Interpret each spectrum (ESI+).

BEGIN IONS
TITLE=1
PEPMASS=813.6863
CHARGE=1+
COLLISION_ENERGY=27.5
57.070 9 C4H9+
71.086 5 C5H11+
81.070 6 C6H9+
83.086 4 C6H11+
86.097 5 C5H12N+
91.951 14
95.086 8 C7H11+
109.102 8 C8H13+
184.074 100 C5H15NO4P+
467.413 9
468.414 9
489.156 4
545.107 4
END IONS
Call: SM 42:2;O2, C47H93N2O6P, [M+H]+; sphingomyelin by its class-specific fragments. RT = 1086 s

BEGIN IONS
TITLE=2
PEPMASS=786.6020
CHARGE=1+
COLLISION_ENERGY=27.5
86.097 5 C5H12N+
91.952 9
184.074 100 C5H15NO4P+
END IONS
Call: Lipid: PC 36:2 (C44H84NO8P, [M+H]+). Sum composition; the individual chains are not resolved. RT = 1095 s

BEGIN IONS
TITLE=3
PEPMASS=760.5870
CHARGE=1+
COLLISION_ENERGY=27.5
86.097 5 C5H12N+
91.949 5
184.074 100 C5H15NO4P+
END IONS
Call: phosphatidylcholine; PC 34:1; C42H82NO8P; [M+H]+. RT = 1098 s

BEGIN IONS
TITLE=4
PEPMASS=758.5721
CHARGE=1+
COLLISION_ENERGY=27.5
91.953 9
184.074 100 C5H15NO4P+
END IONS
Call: Fragments are those of a phosphatidylcholine. Mass fits PC 34:2, C42H80NO8P, as [M+H]+. RT = 1100 s

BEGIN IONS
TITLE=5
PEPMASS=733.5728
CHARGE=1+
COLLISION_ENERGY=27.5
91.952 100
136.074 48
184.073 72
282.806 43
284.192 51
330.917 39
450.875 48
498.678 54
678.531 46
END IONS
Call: No annotation. RT = 1117 s

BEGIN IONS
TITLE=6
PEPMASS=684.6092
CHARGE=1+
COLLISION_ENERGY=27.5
91.953 100
133.141 30
194.887 39
204.184 32
247.756 38
439.382 44 C27H51O4+
463.056 34
467.414 73 C29H55O4+
END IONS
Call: triacylglycerol; TG 38:0; C41H78O6; [M+NH4]+. RT = 1118 s

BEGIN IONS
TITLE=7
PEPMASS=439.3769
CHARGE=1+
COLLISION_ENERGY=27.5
55.055 5 C4H7+
57.070 100 C4H9+
67.055 19 C5H7+
69.070 8 C5H9+
71.086 70 C5H11+
81.070 34 C6H9+
83.086 36 C6H11+
85.101 60 C6H13+
95.086 98 C7H11+
97.101 18 C7H13+
109.102 76 C8H13+
123.117 20 C9H15+
165.164 9 C12H21+
183.175 65 C12H23O+
439.380 62 C27H51O4+ (precursor)
END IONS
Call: C27H51O4+; most likely C27H52O5 as [M+H-H2O]+. No structure assigned. Estimated probability 0.93. RT = 1120 s

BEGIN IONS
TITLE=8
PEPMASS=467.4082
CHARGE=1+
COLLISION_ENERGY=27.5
51.934 4
55.055 10 C4H7+
57.070 100 C4H9+
67.055 24 C5H7+
69.070 18 C5H9+
71.086 89 C5H11+
81.070 39 C6H9+
83.086 26 C6H11+
85.101 64 C6H13+
91.952 7
95.086 95 C7H11+
97.102 21 C7H13+
109.102 65 C8H13+
111.117 10 C8H15+
123.117 22 C9H15+
137.133 8 C10H17+
183.175 35 C12H23O+
211.206 22 C14H27O+
467.411 66 C29H55O4+ (precursor)
END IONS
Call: Best ion formula, uncertain: C29H55O4+. RT = 1122 s

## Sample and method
Organism: Mus musculus
Acquired on: Thermo Q Exactive Orbitrap
Medium: linoleic acid-enriched diet
Treatment: dimethyl fumarate
Material: blood plasma
Run details: sample source: Plasma
Project: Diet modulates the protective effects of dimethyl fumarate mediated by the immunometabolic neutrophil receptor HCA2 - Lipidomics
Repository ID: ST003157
